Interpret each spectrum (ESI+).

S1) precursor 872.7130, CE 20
main peaks (over 20%) at m/z 280.2607	674.6361 [C48H82O+•]	689.6356 [C44H83NO4+•]	692.6552 [C44H86NO4+]	710.6561 [C48H86O3+•]	711.6628 [C48H87O3+].
other peaks (up to 20%) at m/z 111.1171 [C8H15+]	133.1058	234.2267	262.2581	263.2498	281.2632	298.2737 [C18H36NO2+]	299.2822	412.4242	519.2173	535.2935	593.2955	594.2863	687.6126 [C41H83O7+]	687.6755	688.6492 [C41H86NO6+]	689.6748	690.6628 [C49H86O+•]	693.6464 [C47H83NO2+•]	693.6707 [C45H89O4+]	712.6723 [C48H88O3+•]	722.7398 [C47H96NO3+].
Result: Likely formula C50H97NO10 ([M+H]+, ion C50H98NO10+). Likely class: Sphingolipids. Confidence 0.93. Elutes at 5.8 min.

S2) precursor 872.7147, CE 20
main peaks (over 20%) at m/z 280.2637 [C18H34NO+]	692.6533 [C44H86NO4+]	693.6547	710.6626 [C44H88NO5+]	711.6666.
other peaks (up to 20%) at m/z 245.2219	262.2475	262.2624	263.2372 [C18H31O+]	263.2547	281.2728	298.2798	316.2841	412.4153 [C26H54NO2+]	656.6176	674.6256 [C40H84NO6+]	674.6595 [C48H84N+]	675.6382	687.6244	688.6465	689.6489	690.6234	692.6030 [C39H82NO8+]	694.6325	694.6598	712.6613 [C47H86NO3+]	712.6884.
Result: Likely formula C50H97NO10 ([M+H]+, ion C50H98NO10+). Likely class: Sphingolipids. Confidence 0.95. Elutes at 5.8 min.

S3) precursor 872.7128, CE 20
main peaks (over 20%) at m/z 692.6537 [C44H86NO4+]	693.6584	710.6627 [C44H88NO5+]	711.6685.
other peaks (up to 20%) at m/z 135.1165	245.2366	262.2547 [C18H32N+]	263.2444	280.2640 [C18H34NO+]	280.2747	298.2423	298.2751 [C18H36NO2+]	407.4248	412.4146 [C26H54NO2+]	454.4118	454.4256	674.6111	674.6387	675.6445 [C48H83O+]	676.6529	687.6211	688.6390	689.6232	689.6519 [C48H83NO+•]	690.6469	694.6562	710.5509	712.6707.
Result: Likely formula C50H97NO10 ([M+H]+, ion C50H98NO10+). Likely class: Sphingolipids. Confidence 0.96. Elutes at 5.7 min.

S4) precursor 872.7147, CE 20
main peaks (over 20%) at m/z 280.2640 [C18H34NO+]	692.6520 [C44H86NO4+]	693.6572	710.6638 [C44H88NO5+]	711.6688.
other peaks (up to 20%) at m/z 245.2332	262.2549	263.2421	263.2671	281.2492	281.2746	298.2761 [C18H36NO2+]	351.3596	412.4140	454.4246	656.6336	674.6401 [C44H84NO3+]	675.6508	687.6274	688.6382	689.6391	689.6696	690.6602	694.6582	694.6864	711.8892	712.6718.
Result: Likely formula C50H97NO10 ([M+H]+, ion C50H98NO10+). Likely class: Sphingolipids. Confidence 0.98. Elutes at 5.8 min.

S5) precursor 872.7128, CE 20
main peaks (over 20%) at m/z 674.6452 [C44H84NO3+]	689.6348 [C44H83NO4+•]	692.6548 [C44H86NO4+]	693.6478	710.6595 [C48H86O3+•]	711.6645.
other peaks (up to 20%) at m/z 140.1012	245.2280	262.2534 [C18H32N+]	263.2427	263.2576	280.2639 [C18H34NO+]	298.2785	299.2733 [C22H35+]	412.4047	412.4274	413.4001	484.4447	656.6313	675.6314	675.6699	687.6194	687.6530	688.6122 [C40H82NO7+]	693.6801	694.6646	712.6662	713.6646.
Result: Likely formula C50H97NO10 ([M+H]+, ion C50H98NO10+). Likely class: Sphingolipids. Confidence 0.96. Elutes at 5.7 min.

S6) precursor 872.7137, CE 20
main peaks (over 20%) at m/z 687.6254	689.6460 [C45H85O4+]	692.6578 [C44H86NO4+]	693.6542 [C48H85O2+]	697.0142	710.6643 [C44H88NO5+]	711.6606 [C48H87O3+].
other peaks (up to 20%) at m/z 161.1346	239.1465	245.2233	262.2424	262.2585	263.2482	280.2652 [C18H34NO+]	280.2771	298.2653	298.2778	334.2574	339.2858	658.6179	674.6351 [C48H82O+•]	674.6743	688.6334	690.6351 [C44H84NO4+]	694.6336 [C43H84NO5+]	694.6695 [C44H88NO4+]	710.6136	712.6655.
Result: Likely formula C50H97NO10 ([M+H]+, ion C50H98NO10+). Likely class: Sphingolipids. Confidence 0.93. Elutes at 5.7 min.

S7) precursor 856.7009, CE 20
main peaks (over 20%) at m/z 397.3835 [C29H49+]	398.3777 [C28H48N+].
other peaks (up to 20%) at m/z 109.1050	121.1037	135.1178 [C10H15+]	147.1189	161.1320	163.1401	175.1544	189.1629 [C14H21+]	203.1855	243.2074	249.2625	262.2562	263.2351	263.2560	299.2743	395.1005	398.4053	399.3858	645.6309	656.6229	657.6330 [C48H81+]	674.6541	675.6669	837.6902	838.6874.
Result: Ion formula C53H94NO7+; adduct and structure open. Likely class: Steroids and steroid derivatives. Confidence 0.97. Elutes at 5.9 min.

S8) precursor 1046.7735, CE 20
main peaks (over 20%) at m/z 337.2745 [C21H37O3+]	425.4002 [C27H53O3+]	426.3958 [C26H52NO3+]	687.6235	688.6337 [C45H84O4+•].
other peaks (up to 20%) at m/z 137.1338	163.0559	163.0684	245.2323	263.2358 [C18H31O+]	263.2510	283.2726	311.2905	338.2642	338.2833 [C24H36N+]	425.3086	427.4090	479.3604	689.6395	705.6222 [C41H85O8+]	705.6556	706.6395 [C44H84NO5+]	869.0853	959.6417	960.6240.
Result: Formula only (level 4): ion C57H108NO15+; adduct uncertain. Elutes at 5.8 min.

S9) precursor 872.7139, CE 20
main peaks (over 20%) at m/z 262.2509	298.2769	674.6483 [C44H84NO3+]	692.6534 [C44H86NO4+]	693.6553 [C48H85O2+]	710.6639 [C44H88NO5+]	711.6682 [C48H87O3+].
other peaks (up to 20%) at m/z 161.1427	245.2222	245.2353	263.2570	280.2567	280.2719	281.2634	403.4607	412.4255	454.4196	594.2689	675.6522	687.6302	688.6215	689.6382	690.6470	694.6794	712.6269	712.6561	713.6762	814.5828.
Result: Likely formula C50H97NO10 ([M+H]+, ion C50H98NO10+). Likely class: Sphingolipids. Confidence 0.95. Elutes at 5.8 min.

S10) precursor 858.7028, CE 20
main peaks (over 20%) at m/z 280.2579	436.4095 [C32H52+•]	678.6443 [C43H84NO4+]	679.6422 [C47H83O2+]	696.6098 [C42H82NO6+]	696.6481 [C43H86NO5+]	697.6547.
other peaks (up to 20%) at m/z 109.0970	263.2407	263.2610	281.2588	298.2761 [C18H36NO2+]	299.2780	398.4039	399.3958 [C29H51+]	453.3354 [C30H45O3+]	453.4240	642.6364 [C40H84NO4+]	660.6277 [C43H82NO3+]	661.6332	674.6340	675.5992	675.6549	678.6083	698.6193 [C46H82O4+•]	698.6552	841.6819 [C49H93O10+ loss of NH3]	841.7240.
Result: Likely formula C49H95NO10 ([M+H]+, ion C49H96NO10+). Likely class: Sphingolipids. Confidence 0.92. Elutes at 5.6 min.

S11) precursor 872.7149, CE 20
main peaks (over 20%) at m/z 262.2539 [C18H32N+]	692.6523 [C44H86NO4+]	693.6524 [C48H85O2+]	710.6608 [C44H88NO5+]	711.6680 [C48H87O3+].
other peaks (up to 20%) at m/z 245.2305	263.2320	263.2554	280.2673	298.2785	412.4189	413.4139	674.6364 [C48H82O+•]	674.6649	675.6545	687.6089	687.6451	689.6351	694.6536	711.6234	712.6541	712.6847 [C44H90NO5+].
Result: Likely formula C50H97NO10 ([M+H]+, ion C50H98NO10+). Likely class: Sphingolipids. Confidence 0.96. Elutes at 5.8 min.

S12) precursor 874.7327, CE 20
main peaks (over 20%) at m/z 282.2809 [C18H36NO+]	694.6730 [C44H88NO4+]	695.6743 [C48H87O2+]	696.6713	712.6765 [C44H90NO5+]	713.6898	714.6887 [C48H90O3+•].
other peaks (up to 20%) at m/z 252.2606	255.2364	264.2627	264.2775	265.2550	283.2694	283.2908	284.2768	300.2870	320.3046	412.4203	508.9512	676.6406	676.6767 [C48H86N+]	677.6483	689.6142	689.6414	689.6684	690.6431	691.6370	713.6580.
Result: Likely formula C50H99NO10 ([M+H]+, ion C50H100NO10+). Confidence 0.96. Elutes at 5.9 min.

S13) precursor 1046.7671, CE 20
main peaks (over 20%) at m/z 337.2750 [C21H37O3+]	425.3972 [C27H53O3+]	426.4043	687.6317 [C45H83O4+]	688.6188	688.6515.
other peaks (up to 20%) at m/z 109.0952	145.0457	163.0523	163.0644	164.0561	263.2310	263.2420	280.2381	311.2874	335.2507	338.2685 [C20H36NO3+]	338.2861 [C24H36N+]	351.3806	423.3529	425.3438 [C29H45O2+]	443.4160	547.8543	689.6161	705.5483	705.6543	706.6266	706.6546.
Result: digalactosyldiacylglycerol; DGDG 18:2_24:0; C57H104O15; [M+NH4]+. Elutes at 5.8 min.

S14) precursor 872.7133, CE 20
main peaks (over 20%) at m/z 280.2663	692.6550 [C44H86NO4+]	693.6569 [C48H85O2+]	693.6832 [C48H87NO+•]	710.6619 [C44H88NO5+]	711.6689 [C48H87O3+].
other peaks (up to 20%) at m/z 245.2276 [C18H29+]	257.2685	262.2552	263.2339	263.2493	281.2679	298.2809	412.4142 [C26H54NO2+]	454.4391	565.2717	656.6152	674.6367 [C48H82O+•]	675.6091	675.6459 [C48H83O+]	687.6241	688.6371	689.6432 [C45H85O4+]	694.6545 [C47H84NO2+]	711.6256 [C47H83O4+]	712.6772 [C44H90NO5+]	856.6936.
Result: Likely formula C50H97NO10 ([M+H]+, ion C50H98NO10+). Likely class: Sphingolipids. Confidence 0.96. Elutes at 5.7 min.

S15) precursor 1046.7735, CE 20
main peaks (over 20%) at m/z 337.2740 [C21H37O3+]	425.3965 [C27H53O3+]	687.6240 [C45H83O4+]	688.6229 [C44H82NO4+].
other peaks (up to 20%) at m/z 147.1241	151.1438	151.1588	163.0612 [C6H11O5+]	164.0642	263.1940	263.2354	263.2445	283.2590	283.2749	311.2924 [C20H39O2+]	338.2766	338.2898	426.3919 [C26H52NO3+]	426.4091 [C30H52N+]	607.2478	688.6498 [C41H86NO6+]	689.6263	705.6000	705.6442 [C45H85O5+]	706.6254	706.6478	1044.7406	1045.2588.
Result: Level 4: C57H108NO15+. Elutes at 5.8 min.

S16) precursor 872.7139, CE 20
main peaks (over 20%) at m/z 280.2661	674.6427 [C44H84NO3+]	689.6473	692.6533 [C44H86NO4+]	693.6599	710.6606 [C48H86O3+•]	711.6682 [C48H87O3+].
other peaks (up to 20%) at m/z 245.2366	250.2550	262.2559	263.2348	263.2576	298.2770	657.6287	675.6570	676.6344	687.6222	688.6354	689.6274 [C41H85O7+]	690.6502	693.6174 [C47H81O3+]	694.6491 [C47H84NO2+]	694.6819	708.4604	711.6216	712.6525	712.6887	713.6844 [C48H89O3+].
Result: Likely formula C50H97NO10 ([M+H]+, ion C50H98NO10+). Likely class: Sphingolipids. Confidence 0.94. Elutes at 5.8 min.

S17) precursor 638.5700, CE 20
main peaks (over 20%) at m/z 337.2770 [C24H35N+•]	341.2745	341.3064 [C21H41O3+]	342.3002 [C20H40NO3+]	603.5339 [C39H71O4+ loss of H2O + NH3]	604.5425 [C39H72O4+•].
other peaks (up to 20%) at m/z 109.0999	111.1257	113.0995	119.0918	123.1194	133.1038	147.1234	149.1388	263.2354 [C18H31O+]	264.2364	285.2829	286.2898	338.2744	339.1981	339.2692	339.2921 [C24H37N+•]	342.3141 [C24H40N+]	604.4927	605.5217	605.5540	606.5143	629.5539.
Result: Ion formula C39H76NO5+; adduct and structure open. Likely class: Glycerolipids. Confidence 0.99. Elutes at 5.6 min.

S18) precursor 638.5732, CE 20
main peaks (over 20%) at m/z 337.2743 [C21H37O3+]	341.3063 [C21H41O3+]	603.5307 [C39H71O4+ loss of H2O + NH3]	603.5793	604.5328.
other peaks (up to 20%) at m/z 109.0997	121.1036	133.1088	135.1167 [C10H15+]	151.1600	165.1326	166.0315	263.2508	264.2360	264.2705	285.2666	288.9575	330.9175	337.2442	338.2689 [C20H36NO3+]	339.2906 [C21H39O3+]	339.3132	341.2623	342.3116	343.3248	603.6292	604.5653	605.6635.
Result: Ion formula C39H76NO5+; adduct and structure open. Likely class: Glycerolipids. Confidence 0.99. Elutes at 5.6 min.

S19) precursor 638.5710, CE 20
main peaks (over 20%) at m/z 337.2714 [C21H37O3+]	338.2740	341.3031 [C21H41O3+]	603.5299	604.5361.
other peaks (up to 20%) at m/z 107.0876	109.1035	121.1026	123.1138	123.1226	137.1012	137.1321 [C10H17+]	151.1167	161.0942	161.1305	163.1508	245.2215	263.2375 [C18H31O+]	285.2820	339.2877 [C21H39O3+]	340.2886	340.3113	341.2719	342.3102	603.4833	603.5728	605.5362	605.5594.
Result: DG 18:0_18:2, C39H72O5, [M+NH4]+; diacylglycerol by its class-specific fragments. Elutes at 5.6 min.

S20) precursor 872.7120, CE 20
main peaks (over 20%) at m/z 280.2661	692.6502 [C44H86NO4+]	693.6566	710.6597 [C48H86O3+•]	711.6649 [C48H87O3+].
other peaks (up to 20%) at m/z 179.1740	245.2193	245.2294	262.2535 [C18H32N+]	263.2558	298.2644	298.2805	316.2789	317.2938	412.4257	656.6257	674.6418 [C44H84NO3+]	675.6451	680.3552	687.6052	688.6304	689.6436 [C45H85O4+]	692.9318	694.5306	694.6641 [C48H86O2+•]	711.5952	712.6305	712.6736.
Result: Likely formula C50H97NO10 ([M+H]+, ion C50H98NO10+). Likely class: Sphingolipids. Confidence 0.96. Elutes at 5.7 min.

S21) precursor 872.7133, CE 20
main peaks (over 20%) at m/z 692.6526 [C44H86NO4+]	693.6539 [C48H85O2+]	710.6614 [C44H88NO5+]	711.6677.
other peaks (up to 20%) at m/z 245.2315	262.2424	262.2570	263.2343	263.2532	280.2664	281.2666	298.2763	316.2906	412.4256	484.4303	656.6147 [C40H82NO5+]	674.6484 [C44H84NO3+]	675.6392 [C48H83O+]	675.6741	687.6282	688.6274	689.6265 [C41H85O7+]	689.6591 [C49H85O+]	694.6529 [C47H84NO2+]	712.6525	712.6825 [C44H90NO5+]	720.4824	856.7119.
Result: Likely formula C50H97NO10 ([M+H]+, ion C50H98NO10+). Likely class: Sphingolipids. Confidence 0.97. Elutes at 5.7 min.

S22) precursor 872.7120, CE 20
main peaks (over 20%) at m/z 692.6511 [C44H86NO4+]	693.6572	710.6603 [C48H86O3+•]	711.6626 [C48H87O3+].
other peaks (up to 20%) at m/z 245.2329	250.2646	262.2527 [C18H32N+]	263.2360	263.2574	280.2679	281.2696	298.2768	412.4181	454.4331	674.6306 [C40H84NO6+]	674.6534	675.6146	675.6512	687.6317	688.6200	689.6407 [C45H85O4+]	693.6273	694.6594	712.6672.
Result: Likely formula C50H97NO10 ([M+H]+, ion C50H98NO10+). Likely class: Sphingolipids. Confidence 0.96. Elutes at 5.7 min.

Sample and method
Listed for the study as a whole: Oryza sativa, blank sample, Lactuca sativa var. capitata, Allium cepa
MS platform: Waters Xevo G2 Q-Tof
Sample: organism: Ananas comosus; tissue: vegetative shoot apex, leaf
Title: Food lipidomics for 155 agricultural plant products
